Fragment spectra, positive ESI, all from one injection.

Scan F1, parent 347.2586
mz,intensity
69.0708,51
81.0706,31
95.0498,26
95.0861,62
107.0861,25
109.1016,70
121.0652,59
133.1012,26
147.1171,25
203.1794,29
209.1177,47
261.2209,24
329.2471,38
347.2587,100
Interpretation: Composition C22H35O3+; not identified further. Retention 4.8 min.
Peak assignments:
  69.0708: C5H9+
  81.0706: C6H9+
  95.0498: C6H7O+
  95.0861: C7H11+
  107.0861: C8H11+
  109.1016: C8H13+
  121.0652: C8H9O+
  133.1012: C10H13+
  147.1171: C11H15+
  203.1794: C15H23+
  209.1177: C12H17O3+
  347.2587: precursor

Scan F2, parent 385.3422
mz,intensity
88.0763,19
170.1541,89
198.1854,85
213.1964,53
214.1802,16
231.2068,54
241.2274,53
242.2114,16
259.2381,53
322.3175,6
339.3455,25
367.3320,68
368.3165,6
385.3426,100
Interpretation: Ion C22H45N2O3+, likely [M+H]+ of C22H44N2O3; structure open. Retention 5.0 min.
Peak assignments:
  88.0763: C4H10NO+
  170.1541: C10H20NO+
  198.1854: C12H24NO+
  213.1964: C12H25N2O+
  214.1802: C12H24NO2+
  231.2068: C12H27N2O2+
  368.3165: C22H42NO3+ loss of NH3
  385.3426: precursor

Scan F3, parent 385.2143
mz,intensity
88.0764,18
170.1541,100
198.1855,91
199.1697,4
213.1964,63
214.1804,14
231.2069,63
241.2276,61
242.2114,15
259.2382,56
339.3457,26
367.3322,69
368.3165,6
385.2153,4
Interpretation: Unassigned. Retention 5.0 min.

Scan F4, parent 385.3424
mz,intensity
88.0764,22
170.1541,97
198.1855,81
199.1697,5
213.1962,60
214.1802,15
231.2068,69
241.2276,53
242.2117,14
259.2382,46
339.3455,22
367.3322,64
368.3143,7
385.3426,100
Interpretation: Ion C22H45N2O3+, likely [M+H]+ of C22H44N2O3; structure open. Retention 5.1 min.
Peak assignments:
  88.0764: C4H10NO+
  170.1541: C10H20NO+
  198.1855: C12H24NO+
  199.1697: C12H23O2+
  213.1962: C12H25N2O+
  214.1802: C12H24NO2+
  231.2068: C12H27N2O2+
  241.2276: C14H29N2O+
  242.2117: C14H28NO2+
  385.3426: precursor

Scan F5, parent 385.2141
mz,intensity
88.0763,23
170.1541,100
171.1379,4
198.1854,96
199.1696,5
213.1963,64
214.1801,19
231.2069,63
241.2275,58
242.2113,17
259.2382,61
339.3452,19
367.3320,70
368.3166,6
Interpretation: Unknown. Retention 5.1 min.

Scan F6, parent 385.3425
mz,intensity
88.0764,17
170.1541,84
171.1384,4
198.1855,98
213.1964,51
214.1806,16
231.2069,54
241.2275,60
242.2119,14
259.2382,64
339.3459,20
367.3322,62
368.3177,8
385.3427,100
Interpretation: Ion C22H45N2O3+, likely [M+H]+ of C22H44N2O3; structure open. Retention 5.2 min.
Peak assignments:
  88.0764: C4H10NO+
  170.1541: C10H20NO+
  171.1384: C10H19O2+
  198.1855: C12H24NO+
  213.1964: C12H25N2O+
  214.1806: C12H24NO2+
  231.2069: C12H27N2O2+
  242.2119: C14H28NO2+
  368.3177: C22H42NO3+ loss of NH3
  385.3427: precursor

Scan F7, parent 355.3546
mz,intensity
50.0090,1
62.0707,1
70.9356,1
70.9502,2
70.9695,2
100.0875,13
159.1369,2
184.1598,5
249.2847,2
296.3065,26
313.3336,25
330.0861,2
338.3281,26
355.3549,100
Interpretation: Ion C19H43N6+, likely [M+H]+ of C19H42N6; structure open. Retention 5.7 min.
Candidates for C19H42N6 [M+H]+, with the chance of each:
  0.12 NC(N)=NCCCCCCCCCCCCCCCCCN=C(N)N (in silico)
  0.88 not listed
Peak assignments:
  100.0875: C4H10N3+
  296.3065: C18H38N3+ loss of CH5N3
  313.3336: C18H41N4+ loss of CH2N2
  355.3549: precursor

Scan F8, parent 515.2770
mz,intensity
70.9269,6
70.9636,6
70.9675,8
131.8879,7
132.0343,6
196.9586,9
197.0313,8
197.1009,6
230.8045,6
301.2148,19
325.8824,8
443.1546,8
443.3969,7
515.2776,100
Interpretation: Unassigned. Retention 6.9 min.

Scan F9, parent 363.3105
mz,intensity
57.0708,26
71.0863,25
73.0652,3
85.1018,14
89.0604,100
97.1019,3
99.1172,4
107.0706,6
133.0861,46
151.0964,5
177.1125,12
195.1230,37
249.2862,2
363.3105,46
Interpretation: Neutral formula C20H42O5 ([M+H]+); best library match 3,6,9,12-Tetraoxatetracosan-1-ol, SMILES CCCCCCCCCCCCOCCOCCOCCOCCO. The spectrum does not place double bonds or branches. Retention 6.9 min.
Peak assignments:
  57.0708: C4H9+
  71.0863: C5H11+
  73.0652: C4H9O+
  85.1018: C6H13+
  97.1019: C7H13+
  99.1172: C7H15+
  107.0706: C4H11O3+
  151.0964: C6H15O4+
  195.1230: C8H19O5+
  363.3105: precursor

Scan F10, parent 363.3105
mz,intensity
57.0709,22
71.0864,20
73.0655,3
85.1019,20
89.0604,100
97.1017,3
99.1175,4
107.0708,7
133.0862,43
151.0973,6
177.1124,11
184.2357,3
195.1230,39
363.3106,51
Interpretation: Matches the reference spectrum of 3,6,9,12-Tetraoxatetracosan-1-ol. Formula C20H42O5, ion [M+H]+, structure C(CCCCCCCCCCC)OCCOCCOCCOCCO. Chain, branch and double-bond positions are not determined. Retention 7.0 min.
Peak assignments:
  57.0709: C4H9+
  71.0864: C5H11+
  73.0655: C4H9O+
  85.1019: C6H13+
  97.1017: C7H13+
  99.1175: C7H15+
  107.0708: C4H11O3+
  151.0973: C6H15O4+
  195.1230: C8H19O5+
  363.3106: precursor

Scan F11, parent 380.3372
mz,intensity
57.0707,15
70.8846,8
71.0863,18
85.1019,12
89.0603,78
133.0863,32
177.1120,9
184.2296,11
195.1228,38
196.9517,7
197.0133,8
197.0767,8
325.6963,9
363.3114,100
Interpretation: 3,6,9,12-Tetraoxatetracosan-1-ol, CCCCCCCCCCCCOCCOCCOCCOCCO or a close isomer (C20H42O5, [M+NH4]+). Retention 7.2 min.
Candidates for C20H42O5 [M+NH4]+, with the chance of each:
  0.37 3,6,9,12-Tetraoxatetracosan-1-ol, CCCCCCCCCCCCOCCOCCOCCOCCO
  0.03 2-[2-[2-[2-(9-methylundecoxy)ethoxy]ethoxy]ethoxy]ethanol, CCC(C)CCCCCCCCOCCOCCOCCOCCO
  0.03 2-[2-[2-[2-(10-methylundecoxy)ethoxy]ethoxy]ethoxy]ethanol, CC(C)CCCCCCCCCOCCOCCOCCOCCO
  0.57 not listed
Peak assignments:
  57.0707: C4H9+
  71.0863: C5H11+
  85.1019: C6H13+
  195.1228: C8H19O5+
  363.3114: C20H43O5+ loss of NH3

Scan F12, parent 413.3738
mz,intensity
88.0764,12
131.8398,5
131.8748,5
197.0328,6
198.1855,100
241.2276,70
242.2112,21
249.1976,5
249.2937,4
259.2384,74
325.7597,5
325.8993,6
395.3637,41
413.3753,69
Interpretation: Ion C24H49N2O3+, likely [M+H]+ of C24H48N2O3; structure open. Retention 7.4 min.
Candidates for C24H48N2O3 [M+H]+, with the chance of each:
  0.20 CCCCCCCCCC(=O)NCCN(CCO)C(=O)CCCCCCCCC (in silico)
  0.80 not listed
Peak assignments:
  88.0764: C4H10NO+
  198.1855: C12H24NO+
  241.2276: C14H29N2O+
  259.2384: C14H31N2O2+
  413.3753: precursor

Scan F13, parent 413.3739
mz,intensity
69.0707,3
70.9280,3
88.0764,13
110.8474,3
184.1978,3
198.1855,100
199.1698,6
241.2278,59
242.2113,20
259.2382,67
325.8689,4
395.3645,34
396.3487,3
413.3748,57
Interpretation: Ion C24H49N2O3+, likely [M+H]+ of C24H48N2O3; structure open. Retention 7.5 min.
Candidates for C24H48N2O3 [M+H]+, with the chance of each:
  0.20 CCCCCCCCCC(=O)NCCN(CCO)C(=O)CCCCCCCCC (in silico)
  0.80 not listed
Peak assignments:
  88.0764: C4H10NO+
  198.1855: C12H24NO+
  199.1698: C12H23O2+
  241.2278: C14H29N2O+
  395.3645: C24H47N2O2+ loss of H2O
  413.3748: precursor

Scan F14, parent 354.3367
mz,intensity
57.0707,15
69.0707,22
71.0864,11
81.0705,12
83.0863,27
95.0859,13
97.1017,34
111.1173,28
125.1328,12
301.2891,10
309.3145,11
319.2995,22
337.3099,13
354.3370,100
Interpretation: Composition C22H44NO2+; not identified further. Retention 7.6 min.
Peak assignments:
  57.0707: C4H9+
  69.0707: C5H9+
  71.0864: C5H11+
  81.0705: C6H9+
  83.0863: C6H11+
  95.0859: C7H11+
  97.1017: C7H13+
  111.1173: C8H15+
  125.1328: C9H17+
  354.3370: precursor

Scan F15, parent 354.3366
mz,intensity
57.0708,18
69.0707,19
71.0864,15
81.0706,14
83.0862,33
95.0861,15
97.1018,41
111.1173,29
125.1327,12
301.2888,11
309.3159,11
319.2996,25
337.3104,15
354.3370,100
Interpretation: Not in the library, but it fragments like FA 22:1 amide offset by +15.9949 = +O. That gives C22H43NO2 ([M+H]+). Treat the relationship as a lead only. Retention 7.9 min.
Peak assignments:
  57.0708: C4H9+
  69.0707: C5H9+
  71.0864: C5H11+
  81.0706: C6H9+
  83.0862: C6H11+
  95.0861: C7H11+
  97.1018: C7H13+
  111.1173: C8H15+
  125.1327: C9H17+
  354.3370: precursor

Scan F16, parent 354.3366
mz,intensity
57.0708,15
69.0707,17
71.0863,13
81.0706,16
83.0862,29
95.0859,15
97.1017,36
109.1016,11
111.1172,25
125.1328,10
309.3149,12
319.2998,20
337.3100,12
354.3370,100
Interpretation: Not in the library, but it fragments like FA 22:1 amide offset by +15.9949 = +O. So [M+H]+ of C22H43NO2. The scaffold is a hypothesis. Retention 8.0 min.
Peak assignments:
  57.0708: C4H9+
  69.0707: C5H9+
  71.0863: C5H11+
  81.0706: C6H9+
  83.0862: C6H11+
  95.0859: C7H11+
  97.1017: C7H13+
  109.1016: C8H13+
  111.1172: C8H15+
  125.1328: C9H17+
  354.3370: precursor

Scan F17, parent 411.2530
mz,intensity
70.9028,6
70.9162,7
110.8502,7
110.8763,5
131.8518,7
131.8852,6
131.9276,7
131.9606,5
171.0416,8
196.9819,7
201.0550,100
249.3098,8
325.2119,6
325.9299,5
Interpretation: Not annotated. Retention 8.1 min.

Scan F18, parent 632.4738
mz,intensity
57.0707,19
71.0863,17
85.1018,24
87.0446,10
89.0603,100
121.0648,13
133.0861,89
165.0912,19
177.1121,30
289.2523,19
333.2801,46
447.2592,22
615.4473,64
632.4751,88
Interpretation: Ion C34H66NO9+, likely [M+NH4]+ of C34H62O9; structure open. Retention 8.4 min.
Peak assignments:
  57.0707: C4H9+
  71.0863: C5H11+
  85.1018: C6H13+
  87.0446: C4H7O2+
  121.0648: C8H9O+
  165.0912: C10H13O2+
  333.2801: C22H37O2+
  632.4751: precursor

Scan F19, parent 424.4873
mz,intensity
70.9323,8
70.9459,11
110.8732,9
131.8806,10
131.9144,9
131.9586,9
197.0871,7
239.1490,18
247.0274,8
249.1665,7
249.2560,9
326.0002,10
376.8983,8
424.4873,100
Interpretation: Not annotated. Retention 8.5 min.

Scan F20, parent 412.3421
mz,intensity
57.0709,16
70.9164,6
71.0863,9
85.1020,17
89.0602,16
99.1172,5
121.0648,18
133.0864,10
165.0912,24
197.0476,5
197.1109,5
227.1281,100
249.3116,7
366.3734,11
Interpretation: Ion C24H46NO4+, likely [M+NH4]+ of C24H42O4; structure open. Retention 8.5 min.
Candidates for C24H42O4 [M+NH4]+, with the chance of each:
  0.12 2-[2-(2-dodecoxyethoxy)ethoxy]ethoxybenzene, CCCCCCCCCCCCOCCOCCOCCOc1ccccc1
  0.03 2-[2-[2-(4-dodecylphenoxy)ethoxy]ethoxy]ethanol, CCCCCCCCCCCCc1ccc(OCCOCCOCCO)cc1
  0.85 not listed
Peak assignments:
  57.0709: C4H9+
  71.0863: C5H11+
  85.1020: C6H13+
  99.1172: C7H15+
  121.0648: C8H9O+
  165.0912: C10H13O2+
  227.1281: C12H19O4+

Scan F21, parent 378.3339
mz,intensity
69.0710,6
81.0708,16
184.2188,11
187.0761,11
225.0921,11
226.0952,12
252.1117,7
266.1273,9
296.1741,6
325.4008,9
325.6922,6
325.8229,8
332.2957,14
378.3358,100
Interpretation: Not annotated. Retention 8.6 min.

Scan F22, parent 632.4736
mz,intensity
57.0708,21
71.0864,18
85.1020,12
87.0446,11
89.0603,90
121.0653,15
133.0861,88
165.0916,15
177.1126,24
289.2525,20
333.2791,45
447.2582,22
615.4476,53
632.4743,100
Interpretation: Ion C34H66NO9+, likely [M+NH4]+ of C34H62O9; structure open. Retention 8.6 min.
Peak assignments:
  57.0708: C4H9+
  71.0864: C5H11+
  85.1020: C6H13+
  87.0446: C4H7O2+
  121.0653: C8H9O+
  165.0916: C10H13O2+
  632.4743: precursor

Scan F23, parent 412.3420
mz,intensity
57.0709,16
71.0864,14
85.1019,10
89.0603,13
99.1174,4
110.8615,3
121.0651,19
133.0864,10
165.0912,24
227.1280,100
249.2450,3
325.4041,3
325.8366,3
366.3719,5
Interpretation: Ion C24H46NO4+, likely [M+NH4]+ of C24H42O4; structure open. Retention 8.7 min.
Candidates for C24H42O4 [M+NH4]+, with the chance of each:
  0.26 2-[2-(2-dodecoxyethoxy)ethoxy]ethoxybenzene, CCCCCCCCCCCCOCCOCCOCCOc1ccccc1
  0.74 not listed
Peak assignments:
  57.0709: C4H9+
  71.0864: C5H11+
  85.1019: C6H13+
  121.0651: C8H9O+
  165.0912: C10H13O2+
  227.1280: C12H19O4+

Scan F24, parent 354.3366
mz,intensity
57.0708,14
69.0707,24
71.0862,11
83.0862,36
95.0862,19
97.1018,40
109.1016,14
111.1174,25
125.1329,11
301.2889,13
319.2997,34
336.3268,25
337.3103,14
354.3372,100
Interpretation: Composition C22H44NO2+; not identified further. Retention 8.7 min.
Peak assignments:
  57.0708: C4H9+
  69.0707: C5H9+
  71.0862: C5H11+
  83.0862: C6H11+
  95.0862: C7H11+
  97.1018: C7H13+
  109.1016: C8H13+
  111.1174: C8H15+
  125.1329: C9H17+
  336.3268: C22H42NO+ loss of H2O
  354.3372: precursor

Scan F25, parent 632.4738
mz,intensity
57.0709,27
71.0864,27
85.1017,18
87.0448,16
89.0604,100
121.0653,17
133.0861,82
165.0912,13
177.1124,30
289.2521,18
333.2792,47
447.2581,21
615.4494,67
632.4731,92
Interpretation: Ion C34H66NO9+, likely [M+NH4]+ of C34H62O9; structure open. Retention 8.7 min.
Peak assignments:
  57.0709: C4H9+
  71.0864: C5H11+
  85.1017: C6H13+
  87.0448: C4H7O2+
  121.0653: C8H9O+
  165.0912: C10H13O2+
  615.4494: C34H63O9+ loss of NH3
  632.4731: precursor

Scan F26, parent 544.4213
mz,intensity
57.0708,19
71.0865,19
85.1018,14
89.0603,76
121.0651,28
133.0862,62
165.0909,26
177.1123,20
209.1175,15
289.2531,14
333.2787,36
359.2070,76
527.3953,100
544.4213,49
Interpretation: Ion C30H58NO7+, likely [M+NH4]+ of C30H54O7; structure open. Retention 8.9 min.
Peak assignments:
  57.0708: C4H9+
  71.0865: C5H11+
  85.1018: C6H13+
  121.0651: C8H9O+
  165.0909: C10H13O2+
  209.1175: C12H17O3+
  289.2531: C20H33O+
  527.3953: C30H55O7+ loss of NH3
  544.4213: precursor

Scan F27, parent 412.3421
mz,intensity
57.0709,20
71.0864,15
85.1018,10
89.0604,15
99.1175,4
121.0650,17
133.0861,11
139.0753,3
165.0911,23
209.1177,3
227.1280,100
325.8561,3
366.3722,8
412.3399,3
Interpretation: Ion C24H46NO4+, likely [M+NH4]+ of C24H42O4; structure open. Retention 9.0 min.
Candidates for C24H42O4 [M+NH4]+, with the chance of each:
  0.26 2-[2-(2-dodecoxyethoxy)ethoxy]ethoxybenzene, CCCCCCCCCCCCOCCOCCOCCOc1ccccc1
  0.74 not listed
Peak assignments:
  57.0709: C4H9+
  71.0864: C5H11+
  85.1018: C6H13+
  121.0650: C8H9O+
  165.0911: C10H13O2+
  227.1280: C12H19O4+
  412.3399: precursor

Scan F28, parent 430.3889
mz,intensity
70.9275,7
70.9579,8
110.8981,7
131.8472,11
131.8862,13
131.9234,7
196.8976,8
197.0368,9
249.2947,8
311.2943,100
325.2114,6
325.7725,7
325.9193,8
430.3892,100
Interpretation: No annotation. Retention 9.2 min.

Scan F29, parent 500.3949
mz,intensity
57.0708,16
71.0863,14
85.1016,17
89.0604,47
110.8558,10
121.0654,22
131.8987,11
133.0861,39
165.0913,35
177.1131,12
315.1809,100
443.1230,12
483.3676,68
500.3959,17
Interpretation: Ion C28H54NO6+, likely [M+NH4]+ of C28H50O6; structure open. Retention 9.3 min.
Candidates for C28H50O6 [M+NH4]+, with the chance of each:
  0.17 CCCCCCCCCCCCc1ccc(OCCOCCOCCOCCOCCO)cc1
  0.05 CCCCCCCCCC(C)(C)c1ccc(OCCOCCOCCOCCOCCO)cc1 (in silico)
  0.78 not listed
Peak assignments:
  57.0708: C4H9+
  71.0863: C5H11+
  85.1016: C6H13+
  121.0654: C8H9O+
  165.0913: C10H13O2+
  315.1809: C16H27O6+
  500.3959: precursor

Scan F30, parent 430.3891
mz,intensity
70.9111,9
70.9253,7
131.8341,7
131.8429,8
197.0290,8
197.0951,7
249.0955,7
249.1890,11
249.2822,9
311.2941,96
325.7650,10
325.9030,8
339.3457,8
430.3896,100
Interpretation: No confident match or formula. Retention 9.3 min.

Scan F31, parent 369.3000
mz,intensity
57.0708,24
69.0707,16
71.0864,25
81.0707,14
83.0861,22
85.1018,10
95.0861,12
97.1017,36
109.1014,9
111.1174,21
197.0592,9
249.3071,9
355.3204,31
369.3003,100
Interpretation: Composition C22H41O4+; not identified further. Retention 9.9 min.
Peak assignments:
  57.0708: C4H9+
  69.0707: C5H9+
  71.0864: C5H11+
  81.0707: C6H9+
  83.0861: C6H11+
  85.1018: C6H13+
  95.0861: C7H11+
  97.1017: C7H13+
  109.1014: C8H13+
  111.1174: C8H15+
  369.3003: precursor

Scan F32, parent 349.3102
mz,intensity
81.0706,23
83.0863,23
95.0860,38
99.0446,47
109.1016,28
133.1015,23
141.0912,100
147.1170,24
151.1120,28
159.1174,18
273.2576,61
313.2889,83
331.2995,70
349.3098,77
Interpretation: Composition C23H41O2+; not identified further. Retention 10.1 min.
Peak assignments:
  81.0706: C6H9+
  83.0863: C6H11+
  95.0860: C7H11+
  99.0446: C5H7O2+
  109.1016: C8H13+
  133.1015: C10H13+
  141.0912: C8H13O2+
  147.1170: C11H15+
  151.1120: C10H15O+
  159.1174: C12H15+
  349.3098: precursor

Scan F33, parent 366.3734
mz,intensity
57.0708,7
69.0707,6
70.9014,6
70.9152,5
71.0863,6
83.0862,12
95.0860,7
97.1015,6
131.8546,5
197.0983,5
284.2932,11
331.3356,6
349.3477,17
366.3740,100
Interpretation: Composition C24H48NO+; not identified further. Retention 10.4 min.
Peak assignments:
  57.0708: C4H9+
  69.0707: C5H9+
  71.0863: C5H11+
  83.0862: C6H11+
  95.0860: C7H11+
  97.1015: C7H13+
  349.3477: C24H45O+ loss of NH3
  366.3740: precursor

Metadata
Species: Halapricum desulfurican
Acquired on: Q Exactive
This injection: strain: HSR12-1; material: archaeal cells, intact polar lipids
Dataset: Lipidome of archaea From Hypersaline Lakes1
MassIVE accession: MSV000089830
